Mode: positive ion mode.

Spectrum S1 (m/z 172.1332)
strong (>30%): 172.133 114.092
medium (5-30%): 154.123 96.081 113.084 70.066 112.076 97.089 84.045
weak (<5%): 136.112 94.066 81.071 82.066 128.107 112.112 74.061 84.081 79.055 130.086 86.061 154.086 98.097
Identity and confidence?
Composition C9H18NO2+; not identified further. Elutes at 1.6 min.
Peak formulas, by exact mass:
m/z 172.133 C9H18NO2+ precursor
m/z 154.123 C9H16NO+
m/z 136.112 C9H14N+
m/z 130.086 C6H12NO2+
m/z 128.107 C7H14NO+
m/z 114.092 C6H12NO+
m/z 112.112 C7H14N+
m/z 112.076 C6H10NO+
m/z 98.097 C6H12N+
m/z 96.081 C6H10N+
m/z 94.066 C6H8N+
m/z 86.061 C4H8NO+
m/z 84.081 C5H10N+
m/z 84.045 C4H6NO+
m/z 82.066 C5H8N+
m/z 81.071 C6H9+
m/z 79.055 C6H7+
m/z 74.061 C3H8NO+
m/z 70.066 C4H8N+

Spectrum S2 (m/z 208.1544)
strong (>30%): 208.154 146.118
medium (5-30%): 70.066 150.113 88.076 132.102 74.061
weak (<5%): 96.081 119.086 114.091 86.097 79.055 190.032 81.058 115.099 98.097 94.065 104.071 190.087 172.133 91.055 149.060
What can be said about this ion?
Composition C9H22NO4+; not identified further. Elutes at 1.6 min.
Ranked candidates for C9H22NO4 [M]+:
tris(2-hydroxyethyl)-(2-hydroxypropyl)azanium, CC(O)C[N+](CCO)(CCO)CCO (0.19)
other (0.81)
Peak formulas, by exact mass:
m/z 208.154 C9H22NO4+ precursor
m/z 150.113 C6H16NO3+
m/z 146.118 C7H16NO2+
m/z 132.102 C6H14NO2+
m/z 119.086 C9H11+
m/z 114.091 C6H12NO+
m/z 96.081 C6H10N+
m/z 88.076 C4H10NO+
m/z 86.097 C5H12N+
m/z 74.061 C3H8NO+
m/z 70.066 C4H8N+

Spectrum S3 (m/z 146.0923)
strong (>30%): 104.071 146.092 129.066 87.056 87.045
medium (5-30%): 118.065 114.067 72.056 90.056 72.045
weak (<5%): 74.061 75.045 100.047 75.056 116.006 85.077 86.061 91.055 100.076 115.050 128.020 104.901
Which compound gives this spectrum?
Ion C5H12N3O2+, likely [M+H]+ of C5H11N3O2; structure open. Likely class: Carboxylic acids and derivatives. Elutes at 1.6 min.
Peak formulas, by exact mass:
m/z 146.092 C5H12N3O2+ precursor
m/z 129.066 C5H9N2O2+
m/z 114.067 C4H8N3O+
m/z 104.071 C4H10NO2+
m/z 90.056 C3H8NO2+
m/z 87.056 C3H7N2O+
m/z 87.045 C4H7O2+
m/z 72.045 C3H6NO+

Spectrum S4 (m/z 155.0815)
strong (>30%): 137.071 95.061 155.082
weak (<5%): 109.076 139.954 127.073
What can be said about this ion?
Ion C7H11N2O2+, likely [M+H]+ of C7H10N2O2; structure open. Elutes at 1.7 min.
Peak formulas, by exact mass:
m/z 155.082 C7H11N2O2+ precursor
m/z 137.071 C7H9N2O+
m/z 95.061 C5H7N2+

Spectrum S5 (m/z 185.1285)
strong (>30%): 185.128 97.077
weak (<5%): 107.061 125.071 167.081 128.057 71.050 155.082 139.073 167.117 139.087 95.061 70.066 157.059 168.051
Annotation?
Composition C9H17N2O2+; not identified further. Elutes at 1.7 min.
Peak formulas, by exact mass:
m/z 185.128 C9H17N2O2+ precursor
m/z 125.071 C6H9N2O+
m/z 107.061 C6H7N2+
m/z 97.077 C5H9N2+

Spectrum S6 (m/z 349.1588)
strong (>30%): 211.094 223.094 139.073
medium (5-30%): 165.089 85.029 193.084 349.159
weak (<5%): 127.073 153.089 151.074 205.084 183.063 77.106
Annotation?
No annotation. Elutes at 1.8 min.

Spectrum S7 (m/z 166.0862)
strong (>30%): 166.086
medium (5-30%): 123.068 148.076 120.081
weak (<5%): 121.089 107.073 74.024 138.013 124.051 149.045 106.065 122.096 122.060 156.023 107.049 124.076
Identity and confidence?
Ion C9H12NO2+, likely [M+H]+ of C9H11NO2; structure open. Elutes at 1.8 min.
Peak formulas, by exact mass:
m/z 166.086 C9H12NO2+ precursor
m/z 148.076 C9H10NO+
m/z 123.068 C7H9NO+•
m/z 122.096 C8H12N+
m/z 122.060 C7H8NO+
m/z 121.089 C8H11N+•
m/z 120.081 C8H10N+
m/z 107.073 C7H9N+•
m/z 106.065 C7H8N+
m/z 74.024 C2H4NO2+

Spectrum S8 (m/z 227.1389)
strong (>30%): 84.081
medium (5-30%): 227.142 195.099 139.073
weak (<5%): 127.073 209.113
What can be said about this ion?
Ion C11H19N2O3+, likely [M+H]+ of C11H18N2O3; structure open. Likely class: Carboxylic acids and derivatives. Elutes at 1.8 min.
Ranked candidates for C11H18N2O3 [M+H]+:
CN1CCCC1C(=O)N1CCCC1C(=O)O (in silico) (0.17)
CN1CCCC1C(=O)C1(C(=O)O)CCCN1 (0.03)
other (0.80)
Peak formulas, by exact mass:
m/z 227.142 C11H19N2O3+ precursor
m/z 84.081 C5H10N+

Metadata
Listed for the study as a whole: Fungi, Bacteria, Eukaryota
Study design: Ocean sediments from the Arctic and the Gulf of Maine were profiled by untargeted metabolomics. The runs are single environmental samples with no treatment groups.
Preparation in this study: Sediment extracts analysed by UHPLC coupled to Q Exactive Orbitrap mass spectrometer.
Method: UHPLC Q Exactive Orbitrap
Material: ocean sediment
Project: Ocean Sediments
Tags: Ocean sediments, marine metabolites
